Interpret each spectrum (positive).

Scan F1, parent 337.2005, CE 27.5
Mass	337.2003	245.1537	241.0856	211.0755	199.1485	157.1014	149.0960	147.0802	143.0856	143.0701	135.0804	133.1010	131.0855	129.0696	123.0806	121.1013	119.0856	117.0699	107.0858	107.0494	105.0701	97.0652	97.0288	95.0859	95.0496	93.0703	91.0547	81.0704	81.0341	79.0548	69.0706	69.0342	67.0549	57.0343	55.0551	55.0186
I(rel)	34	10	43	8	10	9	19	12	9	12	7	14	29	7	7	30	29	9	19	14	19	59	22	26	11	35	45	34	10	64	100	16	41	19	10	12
assignment	C19H29O5+ precursor	C16H21O2+	-	-	C15H19+	C12H13+	C10H13O+	C10H11O+	C11H11+	C7H11O3+	C9H11O+	C10H13+	C10H11+	C10H9+	C8H11O+	C9H13+	C9H11+	C9H9+	C8H11+	C7H7O+	C8H9+	C6H9O+	C5H5O2+	C7H11+	C6H7O+	C7H9+	C7H7+	C6H9+	C5H5O+	C6H7+	C5H9+	C4H5O+	C5H7+	C3H5O+	C4H7+	C3H3O+
Result: The ion is C19H29O5+. (p = 0.99).

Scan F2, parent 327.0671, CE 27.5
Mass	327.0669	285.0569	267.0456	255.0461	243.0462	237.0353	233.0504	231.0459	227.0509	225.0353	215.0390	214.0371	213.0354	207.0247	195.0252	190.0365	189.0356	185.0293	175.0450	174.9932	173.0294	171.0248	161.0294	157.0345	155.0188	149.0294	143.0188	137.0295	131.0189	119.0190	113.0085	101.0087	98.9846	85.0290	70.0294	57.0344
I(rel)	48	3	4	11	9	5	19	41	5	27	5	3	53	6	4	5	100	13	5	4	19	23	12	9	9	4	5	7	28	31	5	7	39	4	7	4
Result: Unknown.

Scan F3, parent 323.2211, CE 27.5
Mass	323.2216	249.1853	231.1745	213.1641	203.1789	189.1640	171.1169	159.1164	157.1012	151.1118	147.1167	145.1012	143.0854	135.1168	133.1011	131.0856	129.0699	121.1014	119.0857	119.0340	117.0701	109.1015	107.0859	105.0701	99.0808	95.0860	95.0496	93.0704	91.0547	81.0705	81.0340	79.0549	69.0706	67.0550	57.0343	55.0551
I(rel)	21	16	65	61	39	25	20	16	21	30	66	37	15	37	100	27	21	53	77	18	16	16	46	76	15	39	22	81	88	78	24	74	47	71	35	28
assignment	C19H31O4+ precursor	C16H25O2+	C16H23O+	C16H21+	C15H23+	C14H21+	C13H15+	C12H15+	C12H13+	C10H15O+	C11H15+	C11H13+	C11H11+	C10H15+	C10H13+	C10H11+	C10H9+	C9H13+	C9H11+	C4H7O4+	C9H9+	C8H13+	C8H11+	C8H9+	C6H11O+	C7H11+	C6H7O+	C7H9+	C7H7+	C6H9+	C5H5O+	C6H7+	C5H9+	C5H7+	C3H5O+	C4H7+
Result: The ion is C19H31O4+. (p = 1.00).

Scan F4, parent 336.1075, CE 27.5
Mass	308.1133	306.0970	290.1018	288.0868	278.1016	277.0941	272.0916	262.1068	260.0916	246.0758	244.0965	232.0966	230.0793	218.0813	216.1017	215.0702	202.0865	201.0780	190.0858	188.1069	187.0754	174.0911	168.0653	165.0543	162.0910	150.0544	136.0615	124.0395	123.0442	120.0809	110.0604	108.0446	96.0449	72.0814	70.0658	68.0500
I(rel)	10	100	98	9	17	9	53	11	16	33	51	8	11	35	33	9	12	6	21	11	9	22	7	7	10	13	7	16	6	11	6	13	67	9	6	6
assignment	C15H18NO6+	C15H16NO6+	C15H16NO5+	C15H14NO5+	-	-	C15H14NO4+	C14H16NO4+	C14H14NO4+	C13H12NO4+	C14H14NO3+	C13H14NO3+	C10H14O6+•	C12H12NO3+	C13H14NO2+	C13H11O3+	C12H12NO2+	-	C11H12NO2+	C12H14NO+	C12H11O2+	C11H12NO+	C8H10NO3+	C9H9O3+	C10H12NO+	C8H8NO2+	C4H10NO4+	C6H6NO2+	C7H7O2+	C8H10N+	C6H8NO+	C6H6NO+	C5H6NO+	C4H10N+	C4H8N+	C4H6N+
Result: Ion C16H18NO7+, likely [M+H]+ of C16H17NO7; structure open. (p = 0.84).

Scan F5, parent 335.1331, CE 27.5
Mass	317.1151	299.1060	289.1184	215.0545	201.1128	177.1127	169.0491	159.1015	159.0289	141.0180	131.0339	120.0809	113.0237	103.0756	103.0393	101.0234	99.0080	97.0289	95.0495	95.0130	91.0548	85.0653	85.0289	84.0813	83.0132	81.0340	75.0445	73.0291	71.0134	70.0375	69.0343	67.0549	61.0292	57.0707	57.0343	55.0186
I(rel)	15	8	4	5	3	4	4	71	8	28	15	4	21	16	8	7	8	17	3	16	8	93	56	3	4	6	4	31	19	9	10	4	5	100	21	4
assignment	-	-	-	C9H11O6+	-	C8H17O4+	C8H9O4+	C8H15O3+	C6H7O5+	C6H5O4+	C5H7O4+	-	C5H5O3+	C5H11O2+	C4H7O3+	C4H5O3+	C4H3O3+	C5H5O2+	-	C5H3O2+	C7H7+	C5H9O+	C4H5O2+	-	-	C5H5O+	-	C3H5O2+	C3H3O2+	-	C4H5O+	C5H7+	C2H5O2+	C4H9+	C3H5O+	-
Result: The ion is C14H23O9+. (p = 0.98).

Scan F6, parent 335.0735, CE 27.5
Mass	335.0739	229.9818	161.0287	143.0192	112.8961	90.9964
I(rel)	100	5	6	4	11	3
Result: No annotation.

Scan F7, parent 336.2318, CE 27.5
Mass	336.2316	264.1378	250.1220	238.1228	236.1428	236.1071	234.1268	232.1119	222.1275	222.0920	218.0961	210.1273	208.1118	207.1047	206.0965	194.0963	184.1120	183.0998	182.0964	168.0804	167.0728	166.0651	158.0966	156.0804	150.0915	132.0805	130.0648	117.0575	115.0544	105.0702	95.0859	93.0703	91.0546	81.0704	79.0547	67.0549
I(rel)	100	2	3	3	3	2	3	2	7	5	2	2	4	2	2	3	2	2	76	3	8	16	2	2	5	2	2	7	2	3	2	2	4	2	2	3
assignment	C23H30NO+ precursor	-	-	-	-	-	-	-	C16H16N+	C15H12NO+	-	-	C15H14N+	-	-	-	-	-	C13H12N+	-	C12H9N+•	C12H8N+	-	-	C9H12NO+	-	-	-	-	-	-	-	C7H7+	-	-	-
Result: Ion C23H30NO+, likely [M+H]+ of C23H29NO; structure open. (p = 0.91).
Ranked candidates for C23H29NO [M+H]+: Polysin, CC1(C)C(=O)CCC2(C)C1CCC1(C)C2Cc2cc3ccccc3n21 0.28; CC1(C)C(=O)CCC2(C)C1CCC1n3c(cc4ccccc43)CC12C 0.24; CC1CC2C3CCc4cc5c(ccn5C)cc4C3C(C)CC2(C)C1=O 0.05; CC1CC2C3CCc4c(ccc5c4ccn5C)C3C(C)CC2(C)C1=O 0.04; other 0.39

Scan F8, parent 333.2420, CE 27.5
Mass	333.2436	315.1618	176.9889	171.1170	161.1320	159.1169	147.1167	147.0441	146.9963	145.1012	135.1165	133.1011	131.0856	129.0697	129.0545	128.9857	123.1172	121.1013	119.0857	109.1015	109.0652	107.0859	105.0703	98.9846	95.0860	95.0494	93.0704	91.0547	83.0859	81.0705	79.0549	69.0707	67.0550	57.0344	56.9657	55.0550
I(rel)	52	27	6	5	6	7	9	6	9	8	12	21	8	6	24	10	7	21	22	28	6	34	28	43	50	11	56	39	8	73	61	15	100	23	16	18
assignment	C21H33O3+ precursor	-	-	C13H15+	C12H17+	C12H15+	C11H15+	C9H7O2+	-	C11H13+	C10H15+	C10H13+	C10H11+	C10H9+	C6H9O3+	-	C9H15+	C9H13+	C9H11+	C8H13+	C7H9O+	C8H11+	C8H9+	-	C7H11+	C6H7O+	C7H9+	C7H7+	C6H11+	C6H9+	C6H7+	C5H9+	C5H7+	C3H5O+	-	C4H7+
Result: The ion is C21H33O3+. (p = 1.00).

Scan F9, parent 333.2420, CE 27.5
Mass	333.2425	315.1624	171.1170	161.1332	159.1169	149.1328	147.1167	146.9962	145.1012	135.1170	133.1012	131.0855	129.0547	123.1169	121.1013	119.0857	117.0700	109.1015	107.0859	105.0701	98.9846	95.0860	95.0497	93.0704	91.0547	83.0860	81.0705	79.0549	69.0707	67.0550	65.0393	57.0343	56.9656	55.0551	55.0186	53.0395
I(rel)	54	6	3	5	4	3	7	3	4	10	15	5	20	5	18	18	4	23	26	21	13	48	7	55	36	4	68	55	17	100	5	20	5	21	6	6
assignment	C21H33O3+ precursor	-	-	C12H17+	-	-	C11H15+	-	C11H13+	C10H15+	C10H13+	C10H11+	C6H9O3+	C9H15+	C9H13+	C9H11+	C9H9+	C8H13+	C8H11+	C8H9+	-	C7H11+	C6H7O+	C7H9+	C7H7+	C6H11+	C6H9+	C6H7+	C5H9+	C5H7+	C5H5+	C3H5O+	-	C4H7+	C3H3O+	C4H5+
Result: The ion is C21H33O3+. (p = 1.00).

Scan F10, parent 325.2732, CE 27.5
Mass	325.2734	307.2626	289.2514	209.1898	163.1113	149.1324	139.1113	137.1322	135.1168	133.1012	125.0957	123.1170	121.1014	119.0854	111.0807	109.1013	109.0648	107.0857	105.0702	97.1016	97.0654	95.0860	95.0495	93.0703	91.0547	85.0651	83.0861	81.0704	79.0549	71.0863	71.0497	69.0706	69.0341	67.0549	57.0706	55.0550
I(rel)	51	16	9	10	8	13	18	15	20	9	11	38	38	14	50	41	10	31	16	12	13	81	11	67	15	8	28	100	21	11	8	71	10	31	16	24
assignment	C20H37O3+ precursor	-	-	C14H25O+	C11H15O+	C11H17+	C9H15O+	C10H17+	C10H15+	C10H13+	C8H13O+	C9H15+	C9H13+	C9H11+	C7H11O+	C8H13+	C7H9O+	C8H11+	C8H9+	C7H13+	C6H9O+	C7H11+	C6H7O+	C7H9+	C7H7+	C5H9O+	C6H11+	C6H9+	C6H7+	C5H11+	C4H7O+	C5H9+	C4H5O+	C5H7+	C4H9+	C4H7+
Result: The ion is C20H37O3+. (p = 0.99).

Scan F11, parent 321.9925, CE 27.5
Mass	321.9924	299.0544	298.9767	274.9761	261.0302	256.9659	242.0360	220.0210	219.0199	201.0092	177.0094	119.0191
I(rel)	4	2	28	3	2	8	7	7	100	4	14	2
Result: Not annotated.

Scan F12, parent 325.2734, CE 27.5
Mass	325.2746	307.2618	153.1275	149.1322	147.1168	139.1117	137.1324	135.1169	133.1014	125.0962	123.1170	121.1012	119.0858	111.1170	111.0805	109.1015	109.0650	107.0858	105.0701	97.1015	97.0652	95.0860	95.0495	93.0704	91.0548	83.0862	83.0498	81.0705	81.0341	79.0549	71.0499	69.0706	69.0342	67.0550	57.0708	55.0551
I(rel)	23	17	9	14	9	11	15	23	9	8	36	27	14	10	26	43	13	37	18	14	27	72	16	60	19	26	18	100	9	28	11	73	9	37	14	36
assignment	C20H37O3+ precursor	-	C10H17O+	C11H17+	C11H15+	C9H15O+	C10H17+	C10H15+	C10H13+	C8H13O+	C9H15+	C9H13+	C9H11+	C8H15+	C7H11O+	C8H13+	C7H9O+	C8H11+	C8H9+	C7H13+	C6H9O+	C7H11+	C6H7O+	C7H9+	C7H7+	C6H11+	C5H7O+	C6H9+	C5H5O+	C6H7+	C4H7O+	C5H9+	C4H5O+	C5H7+	C4H9+	C4H7+
Result: The ion is C20H37O3+. (p = 0.99).

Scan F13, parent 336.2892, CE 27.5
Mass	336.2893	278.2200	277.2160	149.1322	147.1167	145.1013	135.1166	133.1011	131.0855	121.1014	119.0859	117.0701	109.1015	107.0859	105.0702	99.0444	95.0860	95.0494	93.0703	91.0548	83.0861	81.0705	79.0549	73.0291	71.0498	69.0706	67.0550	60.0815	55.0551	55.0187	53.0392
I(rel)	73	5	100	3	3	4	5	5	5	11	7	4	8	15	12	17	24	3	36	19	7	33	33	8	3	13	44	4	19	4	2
assignment	C21H38NO2+ precursor	-	C18H29O2+	-	-	-	C10H15+	C10H13+	C10H11+	C9H13+	C9H11+	C9H9+	C8H13+	C8H11+	C8H9+	C5H7O2+	C7H11+	-	C7H9+	C7H7+	C6H11+	C6H9+	C6H7+	C3H5O2+	-	C5H9+	C5H7+	-	C4H7+	-	-
Result: Ion C21H38NO2+, likely [M]+ of C21H38NO2; structure open. Likely class: Organonitrogen compounds. (p = 0.91).

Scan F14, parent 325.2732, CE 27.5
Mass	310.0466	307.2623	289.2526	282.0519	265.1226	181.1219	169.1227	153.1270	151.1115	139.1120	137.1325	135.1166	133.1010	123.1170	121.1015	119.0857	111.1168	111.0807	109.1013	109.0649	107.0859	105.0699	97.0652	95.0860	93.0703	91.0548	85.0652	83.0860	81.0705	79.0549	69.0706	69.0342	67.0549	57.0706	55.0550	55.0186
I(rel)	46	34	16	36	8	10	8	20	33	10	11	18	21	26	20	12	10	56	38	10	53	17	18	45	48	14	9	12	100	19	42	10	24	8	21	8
assignment	-	-	C20H33O+	-	-	-	-	C10H17O+	-	C9H15O+	C10H17+	C10H15+	C10H13+	C9H15+	C9H13+	C9H11+	C8H15+	C7H11O+	C8H13+	-	C8H11+	C8H9+	C6H9O+	C7H11+	C7H9+	C7H7+	C5H9O+	C6H11+	C6H9+	C6H7+	C5H9+	C4H5O+	C5H7+	C4H9+	C4H7+	C3H3O+
Result: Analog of FA 18:2;O; mass difference +28.0313, +C2H4. That gives C20H36O3 ([M+H]+). The link is tentative. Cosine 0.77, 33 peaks.

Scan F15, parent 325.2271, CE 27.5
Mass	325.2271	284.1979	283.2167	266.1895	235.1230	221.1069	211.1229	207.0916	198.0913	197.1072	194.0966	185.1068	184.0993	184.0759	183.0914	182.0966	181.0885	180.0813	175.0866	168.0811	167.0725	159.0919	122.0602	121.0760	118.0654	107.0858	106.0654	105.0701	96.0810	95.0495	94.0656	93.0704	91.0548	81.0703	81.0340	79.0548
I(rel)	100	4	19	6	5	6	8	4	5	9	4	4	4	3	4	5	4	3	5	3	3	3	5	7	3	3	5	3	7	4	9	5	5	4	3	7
assignment	C21H29N2O+ precursor	-	C19H27N2+	-	-	-	C14H15N2+	-	C13H12NO+	C13H13N2+	C14H12N+	C12H13N2+	C12H12N2+•	C12H10NO+	C12H11N2+	C13H12N+	C13H11N+•	C13H10N+	C10H11N2O+	C12H10N+	C12H9N+•	C10H11N2+	C7H8NO+	C7H9N2+	C8H8N+	C8H11+	C7H8N+	C8H9+	C6H10N+	C6H7O+	C6H8N+	C7H9+	C7H7+	C6H9+	C5H5O+	C6H7+
Result: The ion is best explained as C21H29N2O+.

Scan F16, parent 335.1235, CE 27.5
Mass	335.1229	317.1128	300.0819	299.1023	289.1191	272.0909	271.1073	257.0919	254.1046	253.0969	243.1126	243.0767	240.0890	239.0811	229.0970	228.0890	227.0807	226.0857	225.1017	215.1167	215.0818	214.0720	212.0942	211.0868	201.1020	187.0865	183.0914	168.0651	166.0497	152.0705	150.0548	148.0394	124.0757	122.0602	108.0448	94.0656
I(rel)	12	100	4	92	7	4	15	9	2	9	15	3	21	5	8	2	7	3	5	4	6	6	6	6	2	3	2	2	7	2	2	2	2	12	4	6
assignment	C16H19N2O6+ precursor	C16H17N2O5+	-	C16H15N2O4+	C15H17N2O4+	-	C15H15N2O3+	C14H13N2O3+	-	C15H13N2O2+	C14H15N2O2+	-	C14H12N2O2+•	C14H11N2O2+	C13H13N2O2+	-	-	-	C14H13N2O+	-	C12H11N2O2+	C9H12NO5+	-	C13H11N2O+	-	-	-	-	C8H8NO3+	-	-	-	-	C7H8NO+	C6H6NO+	C6H8N+
Result: Ion C16H19N2O6+, likely [M+H]+ of C16H18N2O6; structure open. (p = 0.85).

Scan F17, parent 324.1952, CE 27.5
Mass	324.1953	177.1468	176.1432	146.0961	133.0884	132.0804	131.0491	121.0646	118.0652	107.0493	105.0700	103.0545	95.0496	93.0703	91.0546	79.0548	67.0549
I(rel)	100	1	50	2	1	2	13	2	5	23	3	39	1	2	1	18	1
assignment	C21H26NO2+ precursor	-	C12H18N+	-	-	C9H10N+	C9H7O+	-	C8H8N+	C7H7O+	C8H9+	C8H7+	-	C7H9+	-	C6H7+	-
Result: The ion is C21H26NO2+. (p = 0.99).

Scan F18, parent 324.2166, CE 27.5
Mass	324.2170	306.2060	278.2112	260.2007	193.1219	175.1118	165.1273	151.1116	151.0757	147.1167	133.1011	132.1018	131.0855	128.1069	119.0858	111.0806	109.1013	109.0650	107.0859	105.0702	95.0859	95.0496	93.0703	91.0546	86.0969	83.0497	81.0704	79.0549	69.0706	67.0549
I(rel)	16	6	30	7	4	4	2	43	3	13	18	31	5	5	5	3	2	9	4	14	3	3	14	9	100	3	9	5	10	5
assignment	C18H30NO4+ precursor	C18H28NO3+	C17H28NO2+	C17H26NO+	C12H17O2+	C12H15O+	C11H17O+	C10H15O+	-	C11H15+	C10H13+	C6H14NO2+	C10H11+	C7H14NO+	C9H11+	C7H11O+	C8H13+	C7H9O+	C8H11+	C8H9+	C7H11+	C6H7O+	C7H9+	C7H7+	C5H12N+	C5H7O+	C6H9+	C6H7+	C5H9+	C5H7+
Result: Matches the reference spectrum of JA-L-Ile. Formula C18H29NO4, ion [M+H]+, structure CCC=CCC1C(=O)CCC1CC(=O)NC(C(=O)O)C(C)CC. A positional isomer or stereoisomer could give the same spectrum. Class: Carboxylic acids and derivatives.

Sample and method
Species named by the depositors: Oenanthe javanica
MS platform: Q Exactive
Study: Reference metabolome of Oenanthe javanica, several tissues, redundant spectra removed
